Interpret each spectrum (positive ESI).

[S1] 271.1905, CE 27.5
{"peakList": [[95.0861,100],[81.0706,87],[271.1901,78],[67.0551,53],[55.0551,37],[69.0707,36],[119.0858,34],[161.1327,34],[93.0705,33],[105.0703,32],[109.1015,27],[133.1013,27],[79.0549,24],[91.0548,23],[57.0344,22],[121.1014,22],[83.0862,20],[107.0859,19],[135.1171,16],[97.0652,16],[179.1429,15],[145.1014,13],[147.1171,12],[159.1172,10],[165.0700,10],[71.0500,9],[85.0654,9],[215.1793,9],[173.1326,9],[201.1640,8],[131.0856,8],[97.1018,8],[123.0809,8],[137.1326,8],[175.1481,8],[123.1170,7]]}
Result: The ion is C15H27O4+.
Assigned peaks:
55.0551 C4H7+
57.0344 C3H5O+
67.0551 C5H7+
69.0707 C5H9+
71.0500 C4H7O+
79.0549 C6H7+ (C9H20O4 lost)
81.0706 C6H9+ (C9H18O4 lost)
83.0862 C6H11+ (C9H16O4 lost)
85.0654 C5H9O+ (C10H18O3 lost)
91.0548 C7H7+ (C8H20O4 lost)
93.0705 C7H9+ (C8H18O4 lost)
95.0861 C7H11+ (C8H16O4 lost)
97.0652 C6H9O+ (C9H18O3 lost)
97.1018 C7H13+ (C8H14O4 lost)
105.0703 C8H9+ (C7H18O4 lost)
107.0859 C8H11+ (C7H16O4 lost)
109.1015 C8H13+ (C7H14O4 lost)
119.0858 C9H11+ (C6H16O4 lost)
121.1014 C9H13+ (C6H14O4 lost)
123.0809 C8H11O+ (C7H16O3 lost)
123.1170 C9H15+ (C6H12O4 lost)
131.0856 C10H11+ (C5H16O4 lost)
133.1013 C10H13+ (C5H14O4 lost)
135.1171 C10H15+ (C5H12O4 lost)
137.1326 C10H17+ (C5H10O4 lost)
145.1014 C11H13+ (C4H14O4 lost)
147.1171 C11H15+ (C4H12O4 lost)
159.1172 C12H15+ (C3H12O4 lost)
161.1327 C12H17+ (C3H10O4 lost)
173.1326 C13H17+ (C2H10O4 lost)
175.1481 C13H19+ (C2H8O4 lost)
179.1429 C12H19O+ (C3H8O3 lost)
271.1901 C15H27O4+ precursor

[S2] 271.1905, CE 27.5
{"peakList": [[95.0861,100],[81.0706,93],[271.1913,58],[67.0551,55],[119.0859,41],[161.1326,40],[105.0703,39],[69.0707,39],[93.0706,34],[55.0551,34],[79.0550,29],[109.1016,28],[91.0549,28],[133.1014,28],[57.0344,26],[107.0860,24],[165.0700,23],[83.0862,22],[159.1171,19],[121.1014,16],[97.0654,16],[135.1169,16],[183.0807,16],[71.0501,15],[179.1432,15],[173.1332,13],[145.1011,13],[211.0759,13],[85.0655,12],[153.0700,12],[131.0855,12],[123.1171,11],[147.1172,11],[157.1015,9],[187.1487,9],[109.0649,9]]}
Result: The ion is C15H27O4+.
Assigned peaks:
55.0551 C4H7+
57.0344 C3H5O+
67.0551 C5H7+
69.0707 C5H9+
71.0501 C4H7O+
79.0550 C6H7+ (C9H20O4 lost)
81.0706 C6H9+ (C9H18O4 lost)
83.0862 C6H11+ (C9H16O4 lost)
85.0655 C5H9O+ (C10H18O3 lost)
91.0549 C7H7+ (C8H20O4 lost)
93.0706 C7H9+ (C8H18O4 lost)
95.0861 C7H11+ (C8H16O4 lost)
97.0654 C6H9O+ (C9H18O3 lost)
105.0703 C8H9+ (C7H18O4 lost)
107.0860 C8H11+ (C7H16O4 lost)
109.0649 C7H9O+ (C8H18O3 lost)
109.1016 C8H13+ (C7H14O4 lost)
119.0859 C9H11+ (C6H16O4 lost)
121.1014 C9H13+ (C6H14O4 lost)
123.1171 C9H15+ (C6H12O4 lost)
131.0855 C10H11+ (C5H16O4 lost)
133.1014 C10H13+ (C5H14O4 lost)
135.1169 C10H15+ (C5H12O4 lost)
145.1011 C11H13+ (C4H14O4 lost)
147.1172 C11H15+ (C4H12O4 lost)
157.1015 C12H13+ (C3H14O4 lost)
159.1171 C12H15+ (C3H12O4 lost)
161.1326 C12H17+ (C3H10O4 lost)
173.1332 C13H17+ (C2H10O4 lost)
179.1432 C12H19O+ (C3H8O3 lost)
187.1487 C14H19+ (CH8O4 lost)
271.1913 C15H27O4+ precursor

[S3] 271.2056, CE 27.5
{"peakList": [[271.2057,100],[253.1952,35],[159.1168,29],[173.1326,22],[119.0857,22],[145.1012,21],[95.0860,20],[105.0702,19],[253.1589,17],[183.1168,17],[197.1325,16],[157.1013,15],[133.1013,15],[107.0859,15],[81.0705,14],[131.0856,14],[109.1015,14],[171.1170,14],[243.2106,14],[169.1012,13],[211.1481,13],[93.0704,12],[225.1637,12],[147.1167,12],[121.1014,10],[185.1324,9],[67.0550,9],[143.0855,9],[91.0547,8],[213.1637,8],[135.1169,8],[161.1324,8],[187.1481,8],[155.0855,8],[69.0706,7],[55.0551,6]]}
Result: The ion is C19H27O+.
Assigned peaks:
55.0551 C4H7+
67.0550 C5H7+
69.0706 C5H9+
81.0705 C6H9+ (C13H18O lost)
91.0547 C7H7+ (C12H20O lost)
93.0704 C7H9+ (C12H18O lost)
95.0860 C7H11+ (C12H16O lost)
105.0702 C8H9+ (C11H18O lost)
107.0859 C8H11+ (C11H16O lost)
109.1015 C8H13+ (C11H14O lost)
119.0857 C9H11+ (C10H16O lost)
121.1014 C9H13+ (C10H14O lost)
131.0856 C10H11+ (C9H16O lost)
133.1013 C10H13+ (C9H14O lost)
135.1169 C10H15+ (C9H12O lost)
143.0855 C11H11+ (C8H16O lost)
145.1012 C11H13+ (C8H14O lost)
147.1167 C11H15+ (C8H12O lost)
155.0855 C12H11+ (C7H16O lost)
157.1013 C12H13+ (C7H14O lost)
159.1168 C12H15+ (C7H12O lost)
161.1324 C12H17+ (C7H10O lost)
169.1012 C13H13+ (C6H14O lost)
171.1170 C13H15+ (C6H12O lost)
173.1326 C13H17+ (C6H10O lost)
183.1168 C14H15+ (C5H12O lost)
185.1324 C14H17+ (C5H10O lost)
187.1481 C14H19+ (C5H8O lost)
197.1325 C15H17+ (C4H10O lost)
211.1481 C16H19+ (C3H8O lost)
213.1637 C16H21+ (C3H6O lost)
225.1637 C17H21+ (C2H6O lost)
243.2106 C18H27+ (CO lost)
253.1952 C19H25+ (H2O lost)
271.2057 C19H27O+ precursor

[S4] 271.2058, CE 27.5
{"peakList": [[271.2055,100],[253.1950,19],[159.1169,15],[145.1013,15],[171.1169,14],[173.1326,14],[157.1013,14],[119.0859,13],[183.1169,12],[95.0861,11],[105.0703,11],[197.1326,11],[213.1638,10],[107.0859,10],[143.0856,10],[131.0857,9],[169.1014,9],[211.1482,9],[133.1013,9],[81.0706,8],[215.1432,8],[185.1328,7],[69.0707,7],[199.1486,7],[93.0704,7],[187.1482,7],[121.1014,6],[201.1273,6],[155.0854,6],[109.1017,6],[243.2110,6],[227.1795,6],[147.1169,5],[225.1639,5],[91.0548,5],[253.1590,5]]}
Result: The ion is C19H27O+.
Assigned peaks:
69.0707 C5H9+
81.0706 C6H9+ (C13H18O lost)
91.0548 C7H7+ (C12H20O lost)
93.0704 C7H9+ (C12H18O lost)
95.0861 C7H11+ (C12H16O lost)
105.0703 C8H9+ (C11H18O lost)
107.0859 C8H11+ (C11H16O lost)
109.1017 C8H13+ (C11H14O lost)
119.0859 C9H11+ (C10H16O lost)
121.1014 C9H13+ (C10H14O lost)
131.0857 C10H11+ (C9H16O lost)
133.1013 C10H13+ (C9H14O lost)
143.0856 C11H11+ (C8H16O lost)
145.1013 C11H13+ (C8H14O lost)
147.1169 C11H15+ (C8H12O lost)
155.0854 C12H11+ (C7H16O lost)
157.1013 C12H13+ (C7H14O lost)
159.1169 C12H15+ (C7H12O lost)
169.1014 C13H13+ (C6H14O lost)
171.1169 C13H15+ (C6H12O lost)
173.1326 C13H17+ (C6H10O lost)
183.1169 C14H15+ (C5H12O lost)
185.1328 C14H17+ (C5H10O lost)
187.1482 C14H19+ (C5H8O lost)
197.1326 C15H17+ (C4H10O lost)
199.1486 C15H19+ (C4H8O lost)
201.1273 C14H17O+ (C5H10 lost)
211.1482 C16H19+ (C3H8O lost)
213.1638 C16H21+ (C3H6O lost)
215.1432 C15H19O+ (C4H8 lost)
225.1639 C17H21+ (C2H6O lost)
227.1795 C17H23+ (C2H4O lost)
243.2110 C18H27+ (CO lost)
253.1950 C19H25+ (H2O lost)
271.2055 C19H27O+ precursor

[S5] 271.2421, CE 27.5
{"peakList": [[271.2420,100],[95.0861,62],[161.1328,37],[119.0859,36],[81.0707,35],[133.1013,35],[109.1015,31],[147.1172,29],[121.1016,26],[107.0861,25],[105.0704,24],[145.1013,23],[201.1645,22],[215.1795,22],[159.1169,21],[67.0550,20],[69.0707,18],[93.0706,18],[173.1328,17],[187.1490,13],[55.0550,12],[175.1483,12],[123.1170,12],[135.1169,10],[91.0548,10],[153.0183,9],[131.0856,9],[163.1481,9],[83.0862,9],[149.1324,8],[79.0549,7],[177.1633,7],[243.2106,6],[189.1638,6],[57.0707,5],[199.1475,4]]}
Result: The ion is C20H31+.
Assigned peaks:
55.0550 C4H7+
57.0707 C4H9+
67.0550 C5H7+
69.0707 C5H9+
79.0549 C6H7+ (C14H24 lost)
81.0707 C6H9+ (C14H22 lost)
83.0862 C6H11+ (C14H20 lost)
91.0548 C7H7+ (C13H24 lost)
93.0706 C7H9+ (C13H22 lost)
95.0861 C7H11+ (C13H20 lost)
105.0704 C8H9+ (C12H22 lost)
107.0861 C8H11+ (C12H20 lost)
109.1015 C8H13+ (C12H18 lost)
119.0859 C9H11+ (C11H20 lost)
121.1016 C9H13+ (C11H18 lost)
123.1170 C9H15+ (C11H16 lost)
131.0856 C10H11+ (C10H20 lost)
133.1013 C10H13+ (C10H18 lost)
135.1169 C10H15+ (C10H16 lost)
145.1013 C11H13+ (C9H18 lost)
147.1172 C11H15+ (C9H16 lost)
149.1324 C11H17+ (C9H14 lost)
159.1169 C12H15+ (C8H16 lost)
161.1328 C12H17+ (C8H14 lost)
163.1481 C12H19+ (C8H12 lost)
173.1328 C13H17+ (C7H14 lost)
175.1483 C13H19+ (C7H12 lost)
177.1633 C13H21+ (C7H10 lost)
187.1490 C14H19+ (C6H12 lost)
189.1638 C14H21+ (C6H10 lost)
201.1645 C15H21+ (C5H10 lost)
215.1795 C16H23+ (C4H8 lost)
243.2106 C18H27+ (C2H4 lost)
271.2420 C20H31+ precursor

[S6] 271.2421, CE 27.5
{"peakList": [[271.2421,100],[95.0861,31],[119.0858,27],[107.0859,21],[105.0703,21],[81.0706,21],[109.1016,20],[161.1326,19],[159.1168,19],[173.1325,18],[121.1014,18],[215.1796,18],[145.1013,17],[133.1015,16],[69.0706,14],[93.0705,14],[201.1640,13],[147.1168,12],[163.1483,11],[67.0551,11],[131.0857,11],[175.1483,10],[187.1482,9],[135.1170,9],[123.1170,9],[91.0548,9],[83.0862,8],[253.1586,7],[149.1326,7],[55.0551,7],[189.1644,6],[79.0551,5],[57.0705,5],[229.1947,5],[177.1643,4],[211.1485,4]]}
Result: The ion is C20H31+.
Assigned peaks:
55.0551 C4H7+
57.0705 C4H9+
67.0551 C5H7+
69.0706 C5H9+
79.0551 C6H7+ (C14H24 lost)
81.0706 C6H9+ (C14H22 lost)
83.0862 C6H11+ (C14H20 lost)
91.0548 C7H7+ (C13H24 lost)
93.0705 C7H9+ (C13H22 lost)
95.0861 C7H11+ (C13H20 lost)
105.0703 C8H9+ (C12H22 lost)
107.0859 C8H11+ (C12H20 lost)
109.1016 C8H13+ (C12H18 lost)
119.0858 C9H11+ (C11H20 lost)
121.1014 C9H13+ (C11H18 lost)
123.1170 C9H15+ (C11H16 lost)
131.0857 C10H11+ (C10H20 lost)
133.1015 C10H13+ (C10H18 lost)
135.1170 C10H15+ (C10H16 lost)
145.1013 C11H13+ (C9H18 lost)
147.1168 C11H15+ (C9H16 lost)
149.1326 C11H17+ (C9H14 lost)
159.1168 C12H15+ (C8H16 lost)
161.1326 C12H17+ (C8H14 lost)
163.1483 C12H19+ (C8H12 lost)
173.1325 C13H17+ (C7H14 lost)
175.1483 C13H19+ (C7H12 lost)
177.1643 C13H21+ (C7H10 lost)
187.1482 C14H19+ (C6H12 lost)
189.1644 C14H21+ (C6H10 lost)
201.1640 C15H21+ (C5H10 lost)
215.1796 C16H23+ (C4H8 lost)
229.1947 C17H25+ (C3H6 lost)
271.2421 C20H31+ precursor

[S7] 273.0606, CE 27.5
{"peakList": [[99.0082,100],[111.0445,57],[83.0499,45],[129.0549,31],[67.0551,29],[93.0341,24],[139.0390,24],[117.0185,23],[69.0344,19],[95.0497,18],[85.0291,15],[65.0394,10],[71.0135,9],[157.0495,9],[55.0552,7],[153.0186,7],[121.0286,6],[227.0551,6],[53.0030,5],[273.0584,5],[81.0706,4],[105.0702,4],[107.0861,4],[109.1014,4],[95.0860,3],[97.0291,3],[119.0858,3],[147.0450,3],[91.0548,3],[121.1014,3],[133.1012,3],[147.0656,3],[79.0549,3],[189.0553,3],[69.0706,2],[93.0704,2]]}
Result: The ion is C11H13O8+.
Assigned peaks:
53.0030 C3HO+
55.0552 C4H7+
65.0394 C5H5+
67.0551 C5H7+
69.0344 C4H5O+
71.0135 C3H3O2+
83.0499 C5H7O+ (C6H6O7 lost)
85.0291 C4H5O2+ (C7H8O6 lost)
93.0341 C6H5O+ (C5H8O7 lost)
95.0497 C6H7O+ (C5H6O7 lost)
99.0082 C4H3O3+ (C7H10O5 lost)
111.0445 C6H7O2+ (C5H6O6 lost)
117.0185 C4H5O4+ (C7H8O4 lost)
121.0286 C7H5O2+ (C4H8O6 lost)
129.0549 C6H9O3+ (C5H4O5 lost)
139.0390 C7H7O3+ (C4H6O5 lost)
153.0186 C7H5O4+ (C4H8O4 lost)
157.0495 C7H9O4+ (C4H4O4 lost)
227.0551 C10H11O6+ (CH2O2 lost)
273.0584 C11H13O8+ precursor

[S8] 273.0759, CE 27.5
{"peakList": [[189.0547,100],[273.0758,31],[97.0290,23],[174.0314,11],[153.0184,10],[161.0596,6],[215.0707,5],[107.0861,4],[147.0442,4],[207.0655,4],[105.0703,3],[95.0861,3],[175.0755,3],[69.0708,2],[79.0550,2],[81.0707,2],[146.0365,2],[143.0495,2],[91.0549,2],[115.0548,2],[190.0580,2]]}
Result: The ion is C15H13O5+.
Assigned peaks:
97.0290 C5H5O2+ (C10H8O3 lost)
147.0442 C9H7O2+ (C6H6O3 lost)
153.0184 C7H5O4+ (C8H8O lost)
161.0596 C10H9O2+ (C5H4O3 lost)
174.0314 C10H6O3+•
189.0547 C11H9O3+ (C4H4O2 lost)
215.0707 C13H11O3+ (C2H2O2 lost)
273.0758 C15H13O5+ precursor

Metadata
Source given for the study: Solidago canadensis
MS platform: Q Exactive
Project: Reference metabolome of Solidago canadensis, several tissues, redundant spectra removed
